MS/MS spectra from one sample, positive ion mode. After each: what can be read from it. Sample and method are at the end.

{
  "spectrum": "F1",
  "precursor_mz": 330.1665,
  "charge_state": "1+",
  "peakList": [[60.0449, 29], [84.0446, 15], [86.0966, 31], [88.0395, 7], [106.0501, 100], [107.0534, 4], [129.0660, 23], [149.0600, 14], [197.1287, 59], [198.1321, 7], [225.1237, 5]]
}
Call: Ion formula C14H24N3O6+; adduct and structure open. Class: Carboxylic acids and derivatives. RT = 72 s.
Ranked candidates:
Glu-Leu-Ser, CC(C)CC(NC(=O)C(N)CCC(=O)O)C(=O)NC(CO)C(=O)O as [M+H-H2O]+, p=12%
CC(C)CC(NC(=O)C1CCC(=O)N1)C(=O)NC(CO)C(=O)O as [M+H]+ (in silico), p=7%
Glu-Ile-Ser, CCC(C)C(NC(=O)C(N)CCC(=O)O)C(=O)NC(CO)C(=O)O as [M+H-H2O]+, p=4%
none of these, p=77%
Annotated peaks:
60.0449 = C2H6NO+
84.0446 = C4H6NO+
86.0966 = C5H12N+
88.0395 = C3H6NO2+
106.0501 = C3H8NO3+
129.0660 = C5H9N2O2+
149.0600 = C9H9O2+
197.1287 = C10H17N2O2+
225.1237 = C11H17N2O3+

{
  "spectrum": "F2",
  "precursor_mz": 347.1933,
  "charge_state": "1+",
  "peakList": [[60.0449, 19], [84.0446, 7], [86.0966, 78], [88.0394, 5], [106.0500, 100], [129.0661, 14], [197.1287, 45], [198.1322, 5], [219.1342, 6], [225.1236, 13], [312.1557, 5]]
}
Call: C14H27N4O6+; most likely C14H23N3O6 as [M+NH4]+. No structure assigned. RT = 72 s.
Ranked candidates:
Gln-Ile-Ser, CCC(C)C(NC(=O)C(N)CCC(N)=O)C(=O)NC(CO)C(=O)O as [M+H]+, p=5%
Gln-Leu-Ser, CC(C)CC(NC(=O)C(N)CCC(N)=O)C(=O)NC(CO)C(=O)O as [M+H]+, p=5%
CC(C)CC(NC(=O)C1CCC(=O)N1)C(=O)NC(CO)C(=O)O as [M+NH4]+ (in silico), p=4%
none of these, p=86%
Annotated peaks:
60.0449 = C2H6NO+
84.0446 = C4H6NO+
86.0966 = C5H12N+
88.0394 = C3H6NO2+
106.0500 = C3H8NO3+
129.0661 = C5H9N2O2+
197.1287 = C10H17N2O2+
219.1342 = C9H19N2O4+
225.1236 = C11H17N2O3+
312.1557 = C14H22N3O5+ (loss of H2O + NH3)

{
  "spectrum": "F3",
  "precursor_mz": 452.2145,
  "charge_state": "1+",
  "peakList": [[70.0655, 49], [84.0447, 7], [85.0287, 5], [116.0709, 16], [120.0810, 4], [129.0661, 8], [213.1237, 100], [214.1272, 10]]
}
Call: Ion formula C20H30N5O7+; adduct and structure open. Class: Polypeptides. RT = 74 s.
Annotated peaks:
70.0655 = C4H8N+
84.0447 = C4H6NO+
85.0287 = C4H5O2+
116.0709 = C5H10NO2+
129.0661 = C5H9N2O2+
213.1237 = C10H17N2O3+

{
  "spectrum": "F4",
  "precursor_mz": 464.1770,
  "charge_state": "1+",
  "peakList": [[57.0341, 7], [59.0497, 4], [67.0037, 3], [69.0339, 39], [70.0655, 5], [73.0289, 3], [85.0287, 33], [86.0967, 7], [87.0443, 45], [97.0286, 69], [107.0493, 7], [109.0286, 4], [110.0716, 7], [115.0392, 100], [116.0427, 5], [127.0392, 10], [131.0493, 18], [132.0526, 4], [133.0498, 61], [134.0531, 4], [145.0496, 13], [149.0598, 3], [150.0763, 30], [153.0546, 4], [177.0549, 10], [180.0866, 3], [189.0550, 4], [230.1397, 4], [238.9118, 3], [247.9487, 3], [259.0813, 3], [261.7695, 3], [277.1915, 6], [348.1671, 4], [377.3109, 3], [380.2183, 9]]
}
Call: Ion formula C19H30NO12+; adduct and structure open. Class: Organooxygen compounds. RT = 74 s.
Annotated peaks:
57.0341 = C3H5O+
69.0339 = C4H5O+
85.0287 = C4H5O2+
87.0443 = C4H7O2+
97.0286 = C5H5O2+
107.0493 = C7H7O+
109.0286 = C6H5O2+
115.0392 = C5H7O3+
127.0392 = C6H7O3+
131.0493 = C9H7O+
133.0498 = C5H9O4+
145.0496 = C6H9O4+
150.0763 = C5H12NO4+
177.0549 = C10H9O3+
189.0550 = C11H9O3+

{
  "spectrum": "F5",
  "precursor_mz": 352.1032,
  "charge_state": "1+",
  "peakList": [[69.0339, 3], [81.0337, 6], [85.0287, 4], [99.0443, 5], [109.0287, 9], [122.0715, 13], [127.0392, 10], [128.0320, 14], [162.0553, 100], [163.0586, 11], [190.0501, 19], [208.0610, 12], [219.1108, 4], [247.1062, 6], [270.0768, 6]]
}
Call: Ion formula C16H18NO8+; adduct and structure open. This ion alone may not settle the call. RT = 74 s.
Annotated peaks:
81.0337 = C5H5O+
85.0287 = C4H5O2+
99.0443 = C5H7O2+
109.0287 = C6H5O2+
127.0392 = C6H7O3+
162.0553 = C9H8NO2+
190.0501 = C10H8NO3+
208.0610 = C10H10NO4+
270.0768 = C15H12NO4+ (loss of CH6O4)

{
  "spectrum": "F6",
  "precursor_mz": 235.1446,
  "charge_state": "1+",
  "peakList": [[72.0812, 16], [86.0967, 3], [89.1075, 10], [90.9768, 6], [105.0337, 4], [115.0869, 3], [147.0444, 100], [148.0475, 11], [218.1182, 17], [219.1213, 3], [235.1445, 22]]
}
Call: C13H18N2O2, [M+H]+: Coumaroyl putrescin or an isomer (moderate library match). C(=Cc1ccc(O)cc1)C(=O)NCCCCN. Compound class: Phenylpropanoids and polyketides > Cinnamic acids and derivatives. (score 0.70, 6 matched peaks). RT = 76 s.
Annotated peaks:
89.1075 = C4H13N2+
147.0444 = C9H7O2+ (loss of C4H12N2)
218.1182 = C13H16NO2+ (loss of NH3)
235.1445 = C13H19N2O2+ (precursor)

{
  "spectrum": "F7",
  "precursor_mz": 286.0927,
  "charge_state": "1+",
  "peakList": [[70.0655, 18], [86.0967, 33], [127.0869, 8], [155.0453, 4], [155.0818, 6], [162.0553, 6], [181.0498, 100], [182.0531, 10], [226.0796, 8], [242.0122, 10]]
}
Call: C12H16NO7+; most likely C12H15NO7 as [M+H]+. No structure assigned. RT = 79 s.
Ranked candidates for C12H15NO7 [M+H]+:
COc1cc(C(=O)NC(CO)C(=O)O)cc(OC)c1O (in silico), p=16%
none of these, p=84%
Annotated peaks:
70.0655 = C4H8N+
86.0967 = C5H12N+
162.0553 = C9H8NO2+
181.0498 = C9H9O4+

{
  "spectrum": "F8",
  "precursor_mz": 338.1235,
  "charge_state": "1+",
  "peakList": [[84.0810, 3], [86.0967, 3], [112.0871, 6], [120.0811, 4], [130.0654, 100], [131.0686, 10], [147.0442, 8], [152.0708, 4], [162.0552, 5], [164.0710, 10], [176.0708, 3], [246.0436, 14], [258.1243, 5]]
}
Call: C16H20NO7+; most likely C16H19NO7 as [M+H]+. No structure assigned. RT = 80 s.
Ranked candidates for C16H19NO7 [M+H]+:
1-DL-(Indole-3-acetyl)-myo-inositol, O=C(Cc1c[nH]c2ccccc12)OC1C(O)C(O)C(O)C(O)C1O, p=27%
Iaa-glucose, O=C(Cc1c[nH]c2ccccc12)OC1OC(CO)C(O)C(O)C1O, p=11%
none of these, p=62%
Annotated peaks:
120.0811 = C8H10N+
130.0654 = C9H8N+
147.0442 = C9H7O2+
162.0552 = C9H8NO2+
164.0710 = C9H10NO2+

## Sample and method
Source: Mus musculus
Mass spectrometer: Q Exactive
Preparation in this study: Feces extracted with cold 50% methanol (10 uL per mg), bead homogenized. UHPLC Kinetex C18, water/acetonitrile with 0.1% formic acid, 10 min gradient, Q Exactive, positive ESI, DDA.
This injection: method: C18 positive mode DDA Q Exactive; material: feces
Dataset: Maternal Infant Mouse Antibiotics
Tags: antibiotics, milk
